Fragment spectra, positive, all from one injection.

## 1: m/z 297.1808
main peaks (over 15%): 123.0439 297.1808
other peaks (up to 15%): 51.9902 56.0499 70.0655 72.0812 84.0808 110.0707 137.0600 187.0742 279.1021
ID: The ion is C15H25N2O4+. Confidence 0.99. RT 148 s.
Fragment ions: 297.1808 = C15H25N2O4+ precursor | 137.0600 = C8H9O2+ | 123.0439 = C7H7O2+ | 84.0808 = C5H10N+ | 72.0812 = C4H10N+ | 70.0655 = C4H8N+ | 56.0499 = C3H6N+

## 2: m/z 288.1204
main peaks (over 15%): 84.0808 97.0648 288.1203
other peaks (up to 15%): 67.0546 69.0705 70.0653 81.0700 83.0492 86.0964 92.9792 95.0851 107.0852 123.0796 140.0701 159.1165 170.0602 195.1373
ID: The ion is C14H19NNaO4+. This ion alone may not settle the call. Confidence 0.97. RT 171 s.
Fragment ions: 288.1203 = C14H19NNaO4+ precursor | 195.1373 = C12H19O2+ loss of C2NNaO2 | 170.0602 = C11H8NO+ | 159.1165 = C12H15+ | 140.0701 = C7H10NO2+ | 123.0796 = C8H11O+ | 107.0852 = C8H11+ | 97.0648 = C6H9O+ | 95.0851 = C7H11+ | 86.0964 = C5H12N+ | 84.0808 = C5H10N+ | 83.0492 = C5H7O+ | 81.0700 = C6H9+ | 70.0653 = C4H8N+ | 69.0705 = C5H9+ | 67.0546 = C5H7+

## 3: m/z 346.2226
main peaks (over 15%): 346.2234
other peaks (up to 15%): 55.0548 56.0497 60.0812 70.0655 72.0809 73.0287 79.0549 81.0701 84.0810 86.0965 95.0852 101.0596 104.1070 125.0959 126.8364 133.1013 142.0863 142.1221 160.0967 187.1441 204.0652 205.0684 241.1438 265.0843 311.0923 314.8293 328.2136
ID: Tentative composition C17H32NO6+. This ion alone may not settle the call. Confidence 0.73. RT 170 s.
Fragment ions: 346.2234 = C17H32NO6+ precursor | 241.1438 = C13H21O4+ | 160.0967 = C7H14NO3+ | 142.1221 = C8H16NO+ | 142.0863 = C7H12NO2+ | 133.1013 = C10H13+ | 125.0959 = C8H13O+ | 104.1070 = C5H14NO+ | 101.0596 = C5H9O2+ | 95.0852 = C7H11+ | 86.0965 = C5H12N+ | 84.0810 = C5H10N+ | 81.0701 = C6H9+ | 79.0549 = C6H7+ | 73.0287 = C3H5O2+ | 72.0809 = C4H10N+ | 70.0655 = C4H8N+ | 60.0812 = C3H10N+ | 56.0497 = C3H6N+ | 55.0548 = C4H7+

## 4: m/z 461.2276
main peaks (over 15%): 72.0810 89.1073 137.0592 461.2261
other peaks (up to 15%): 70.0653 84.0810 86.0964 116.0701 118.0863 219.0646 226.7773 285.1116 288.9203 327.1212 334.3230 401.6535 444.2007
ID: Tentative composition C24H33N2O7+. This ion alone may not settle the call. Confidence 0.64. RT 183 s.
Fragment ions: 461.2261 = C24H33N2O7+ precursor | 444.2007 = C24H30NO7+ loss of NH3 | 285.1116 = C17H17O4+ | 137.0592 = C8H9O2+ | 89.1073 = C4H13N2+ | 72.0810 = C4H10N+ | 70.0653 = C4H8N+

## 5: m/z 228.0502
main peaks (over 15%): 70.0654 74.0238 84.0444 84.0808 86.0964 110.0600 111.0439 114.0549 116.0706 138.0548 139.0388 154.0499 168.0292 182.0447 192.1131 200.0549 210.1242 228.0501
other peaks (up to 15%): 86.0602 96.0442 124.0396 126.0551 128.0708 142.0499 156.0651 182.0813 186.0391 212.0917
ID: Tentative composition C9H10NO6+. Confidence 0.76. RT 31 s.
Fragment ions: 228.0501 = C9H10NO6+ precursor | 200.0549 = C8H10NO5+ loss of CO | 186.0391 = C7H8NO5+ loss of C2H2O | 182.0447 = C8H8NO4+ loss of CH2O2 | 168.0292 = C7H6NO4+ loss of C2H4O2 | 156.0651 = C7H10NO3+ loss of C2O3 | 154.0499 = C7H8NO3+ loss of C2H2O3 | 142.0499 = C6H8NO3+ loss of C3H2O3 | 139.0388 = C7H7O3+ loss of C2H3NO3 | 138.0548 = C7H8NO2+ loss of C2H2O4 | 128.0708 = C6H10NO2+ loss of C3O4 | 126.0551 = C6H8NO2+ | 124.0396 = C6H6NO2+ | 114.0549 = C5H8NO2+ | 111.0439 = C6H7O2+ | 110.0600 = C6H8NO+ | 96.0442 = C5H6NO+ | 84.0444 = C4H6NO+ | 74.0238 = C2H4NO2+

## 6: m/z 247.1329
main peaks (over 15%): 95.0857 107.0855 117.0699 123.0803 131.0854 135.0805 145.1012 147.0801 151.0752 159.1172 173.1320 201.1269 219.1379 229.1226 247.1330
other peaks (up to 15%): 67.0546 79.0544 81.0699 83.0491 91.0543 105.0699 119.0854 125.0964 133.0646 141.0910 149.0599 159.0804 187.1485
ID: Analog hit: 1,2-Dihydro-alpha-santonin | CC1=C2C3OC(=O)C(C)C3CCC2(C)CCC1=O | [M+H]+ | delta -2.0157 | -H2. 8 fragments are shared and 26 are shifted. That gives C15H18O3 ([M+H]+). The link is tentative. RT 203 s.
Fragment ions: 247.1330 = C15H19O3+ precursor | 229.1226 = C15H17O2+ loss of H2O | 219.1379 = C14H19O2+ loss of CO | 201.1269 = C14H17O+ loss of CH2O2 | 173.1320 = C13H17+ loss of C2H2O3 | 159.1172 = C12H15+ loss of C3H4O3 | 159.0804 = C11H11O+ loss of C4H8O2 | 151.0752 = C9H11O2+ loss of C6H8O | 149.0599 = C9H9O2+ loss of C6H10O | 147.0801 = C10H11O+ | 145.1012 = C11H13+ | 135.0805 = C9H11O+ | 133.0646 = C9H9O+ | 131.0854 = C10H11+ | 123.0803 = C8H11O+ | 119.0854 = C9H11+ | 117.0699 = C9H9+ | 107.0855 = C8H11+ | 105.0699 = C8H9+ | 95.0857 = C7H11+ | 91.0543 = C7H7+ | 83.0491 = C5H7O+ | 81.0699 = C6H9+ | 79.0544 = C6H7+ | 67.0546 = C5H7+

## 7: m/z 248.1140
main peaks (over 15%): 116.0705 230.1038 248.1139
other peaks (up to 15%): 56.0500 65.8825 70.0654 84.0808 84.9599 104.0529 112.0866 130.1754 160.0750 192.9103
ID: Tentative composition C11H14N5O2+. Confidence 0.70. RT 43 s.
Fragment ions: 248.1139 = C11H14N5O2+ precursor | 230.1038 = C11H12N5O+ loss of H2O | 116.0705 = C5H10NO2+ | 112.0866 = C5H10N3+ | 84.0808 = C5H10N+ | 70.0654 = C4H8N+ | 56.0500 = C3H6N+

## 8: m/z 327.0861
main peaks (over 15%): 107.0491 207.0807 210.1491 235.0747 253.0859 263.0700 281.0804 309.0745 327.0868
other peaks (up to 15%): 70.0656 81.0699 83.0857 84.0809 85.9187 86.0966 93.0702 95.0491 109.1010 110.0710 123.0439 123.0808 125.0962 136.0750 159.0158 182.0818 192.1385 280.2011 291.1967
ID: The ion is C18H15O6+. Confidence 1.00. RT 188 s.
Fragment ions: 327.0868 = C18H15O6+ precursor | 309.0745 = C18H13O5+ loss of H2O | 281.0804 = C17H13O4+ loss of CH2O2 | 263.0700 = C17H11O3+ loss of CH2O2 + H2O | 253.0859 = C16H13O3+ loss of C2H2O3 | 235.0747 = C16H11O2+ loss of C2H4O4 | 207.0807 = C15H11O+ | 123.0439 = C7H7O2+ | 107.0491 = C7H7O+ | 95.0491 = C6H7O+ | 93.0702 = C7H9+ | 81.0699 = C6H9+

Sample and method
Species: Mus musculus
Instrument: Q Exactive
Latitude and longitude as deposited: 42.06 N, 87.67 W
Time: pre sleep deprivation
Sleep: sleep deprivation
Strain: C57BL/6N
Method: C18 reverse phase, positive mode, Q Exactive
Extract: methanol-water (1:1)
Treatment: BBS (control)
Material: stool
Project: ONR Primary - Stool
